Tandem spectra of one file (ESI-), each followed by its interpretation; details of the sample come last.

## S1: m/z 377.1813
59.0138 : 100.0 [C2H3O2-]
72.0338 : 32.3
73.0845 : 35.6
97.0659 : 43.6 [C6H9O-]
99.0454 : 36.0 [C5H7O2-]
Identity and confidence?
The ion is C17H29O9-. Estimated probability 0.91. Retention time: 10.5 min. Energy setting: 30.

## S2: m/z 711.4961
140.0118 : 6.6
227.2013 : 27.5 [C14H27O2-]
251.2012 : 46.6 [C16H27O2-]
253.2183 : 3.9
265.2174 : 52.5 [C17H29O2-]
267.2336 : 26.0 [C17H31O2-]
279.2325 : 35.9 [C18H31O2-]
280.2351 : 20.1
281.2478 : 30.8 [C18H33O2-]
282.2532 : 11.9
305.2484 : 100.0 [C20H33O2-]
306.2529 : 6.4
424.2461 : 6.8
Annotation?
Likely formula C40H73O8P ([M-H]-, ion C40H72O8P-). Estimated probability 0.94. Retention time: 10.2 min. Energy setting: 30.

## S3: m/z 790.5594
168.0430 : 7.0 [C4H11NO4P-]
224.0693 : 4.3 [C7H15NO5P-]
227.2016 : 42.3 [C14H27O2-]
228.2054 : 2.1
241.2172 : 82.1 [C15H29O2-]
241.2402 : 1.7
242.2205 : 4.7
267.2329 : 89.9 [C17H31O2-]
268.2365 : 5.7
281.2485 : 100.0 [C18H33O2-]
282.2520 : 5.9
295.2639 : 1.4
301.2173 : 2.1
302.2194 : 1.2
434.2675 : 1.2
448.2837 : 1.3
452.2773 : 4.6 [C21H43NO7P-]
466.2943 : 4.3 [C22H45NO7P-]
492.3092 : 3.5
506.3221 : 1.3
716.5235 : 58.9 [C39H75NO8P- (loss of C3H6O2)]
717.5270 : 10.3
Annotation?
Fragments are those of a phosphatidylcholine. Mass fits PC 32:1, C40H78NO8P, as [M+CH3COO]-. Retention time: 10.6 min. Energy setting: 30.

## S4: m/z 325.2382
273.2194 : 35.0
281.2122 : 97.1 [C17H29O3- (loss of C2H4O)]
285.0927 : 40.2
325.2381 : 100.0 [C19H33O4- (precursor)]
What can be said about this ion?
The ion is C19H33O4-. Estimated probability 0.91. Retention time: 10.7 min. Energy setting: 30.

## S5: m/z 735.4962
125.9740 : 10.6
249.7417 : 9.7
257.2284 : 23.8 [C19H29-]
283.2649 : 60.3 [C18H35O2-]
301.2168 : 100.0 [C20H29O2-]
451.2861 : 18.7
631.6420 : 11.9
710.1320 : 13.1
What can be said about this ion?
Likely formula C42H73O8P ([M-H]-, ion C42H72O8P-). Class: Glycerophospholipids. Estimated probability 0.98. Retention time: 10.6 min. Energy setting: 30.
Ranked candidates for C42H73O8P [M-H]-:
  0.26 CCC=CCC=CCC=CCC=CCC=CCCCC(=O)OC(COC(=O)CCCCCCCCCCCCCCCCC)COP(=O)(O)OC
  0.74 not listed

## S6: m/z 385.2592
59.0139 : 100.0 [C2H3O2-]
87.0093 : 56.2 [C3H3O3-]
165.8144 : 47.9
189.1972 : 37.7
Identity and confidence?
The ion is C21H37O6-. Estimated probability 0.94. Retention time: 10.7 min. Energy setting: 30.

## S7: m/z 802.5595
168.0430 : 5.1 [C4H11NO4P-]
224.0693 : 2.7
239.2017 : 15.1 [C15H27O2-]
241.2174 : 4.4 [C15H29O2-]
253.2173 : 100.0 [C16H29O2-]
254.2206 : 5.5
255.2326 : 1.0
265.2171 : 1.5
267.2329 : 50.4 [C17H31O2-]
268.2365 : 3.0
279.2330 : 12.0 [C18H31O2-]
281.2486 : 39.4 [C18H33O2-]
282.2516 : 2.1
464.2787 : 2.2
474.3006 : 1.3
478.2940 : 1.8
492.3097 : 4.8 [C24H47NO7P-]
728.5239 : 40.9 [C40H75NO8P- (loss of C3H6O2)]
729.5276 : 6.0
What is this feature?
[M+CH3COO]- of PC 16:1_17:1, C41H78NO8P (rule-based lipid annotation). Double-bond positions are not determined. Retention time: 10.1 min. Energy setting: 30.

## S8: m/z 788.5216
140.0124 : 9.0 [C2H7NO4P-]
196.0389 : 6.5 [C5H11NO5P-]
255.2529 : 4.1
257.2278 : 24.9 [C19H29-]
267.2338 : 4.0
270.2493 : 3.6
281.2462 : 3.4
301.2173 : 100.0 [C20H29O2-]
302.2210 : 12.1
307.2643 : 66.4 [C20H35O2-]
308.2695 : 5.4
315.2217 : 3.3
504.3085 : 9.3 [C25H47NO7P-]
659.7053 : 3.6
788.5237 : 5.8 [C45H75NO8P- (precursor)]
What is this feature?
PE 20:2_20:5, C45H76NO8P, [M-H]-; phosphatidylethanolamine by its class-specific fragments. Chain lengths come from the fragments; sn-positions and double-bond positions are open. Retention time: 10.6 min. Energy setting: 30.

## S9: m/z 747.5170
131.8791 : 8.0
152.9958 : 13.9 [C3H6O5P-]
195.8448 : 7.8
255.2332 : 54.2 [C16H31O2-]
263.9939 : 7.2
267.2334 : 37.4 [C17H31O2-]
269.2488 : 25.5 [C17H33O2-]
281.2485 : 100.0 [C18H33O2-]
282.2517 : 10.9
605.5084 : 7.2 [C38H70O3P-]
747.5120 : 55.9 [C40H76O10P- (precursor)]
Best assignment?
Lipid: PG 34:1 (C40H77O10P, [M-H]-). Retention time: 10.8 min. Energy setting: 30.

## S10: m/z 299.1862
57.0347 : 22.3 [C3H5O-]
59.0138 : 70.3 [C2H3O2-]
87.0092 : 29.5 [C3H3O3-]
255.1630 : 23.0
299.1856 : 100.0 [C16H27O5- (precursor)]
Identity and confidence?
The ion is C16H27O5-. Estimated probability 0.91. Retention time: 10.4 min. Energy setting: 30.

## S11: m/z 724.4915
78.0449 : 1.3
140.0120 : 4.4 [C2H7NO4P-]
196.0385 : 2.4
231.2119 : 1.8
241.2174 : 3.7
267.2329 : 37.8 [C17H31O2-]
268.2374 : 3.1
269.2486 : 10.0 [C17H33O2-]
275.2017 : 17.7 [C18H27O2-]
275.2357 : 1.9
277.1779 : 3.0
277.1849 : 1.9
277.2172 : 100.0 [C18H29O2-]
278.2213 : 7.4
288.2938 : 4.2
303.2324 : 9.3 [C20H31O2-]
305.2481 : 3.4
306.2517 : 2.6
464.2791 : 5.0 [C22H43NO7P-]
466.2985 : 1.2
517.6229 : 1.1
724.4941 : 12.4 [C40H71NO8P- (precursor)]
Annotation?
Level 3: PE 17:1_18:3 | C40H72NO8P | [M-H]-. Retention time: 10.1 min. Energy setting: 30.

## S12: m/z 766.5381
168.0438 : 4.4 [C4H11NO4P-]
255.2349 : 4.3
277.1782 : 3.4
277.2172 : 100.0 [C18H29O2-]
277.2564 : 3.3
278.2218 : 6.2
281.2487 : 50.8 [C18H33O2-]
281.2859 : 3.9
303.2334 : 9.2 [C20H31O2-]
305.8107 : 3.1
506.3256 : 8.0 [C25H49NO7P-]
766.5366 : 5.4 [C43H77NO8P- (precursor)]
Which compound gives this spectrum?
Likely formula C43H78NO8P ([M-H]-, ion C43H77NO8P-). Estimated probability 0.99. Retention time: 10.5 min. Energy setting: 30.
Ranked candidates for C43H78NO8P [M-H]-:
  0.18 CCC=CCC=CCC=CCCCCCCCC(=O)OCC(COP(=O)(O)OCCN(C)C)OC(=O)CCCCCCCCCC=CCCCCCC
  0.82 not listed

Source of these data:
Mass spectrometer: Thermo Orbitrap ID-X Tribrid
Study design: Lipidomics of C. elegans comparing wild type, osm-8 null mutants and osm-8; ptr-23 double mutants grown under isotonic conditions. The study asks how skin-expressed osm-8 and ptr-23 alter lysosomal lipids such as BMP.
Run type: pooled QC
Method: negative mode lipidomics, C18
Sample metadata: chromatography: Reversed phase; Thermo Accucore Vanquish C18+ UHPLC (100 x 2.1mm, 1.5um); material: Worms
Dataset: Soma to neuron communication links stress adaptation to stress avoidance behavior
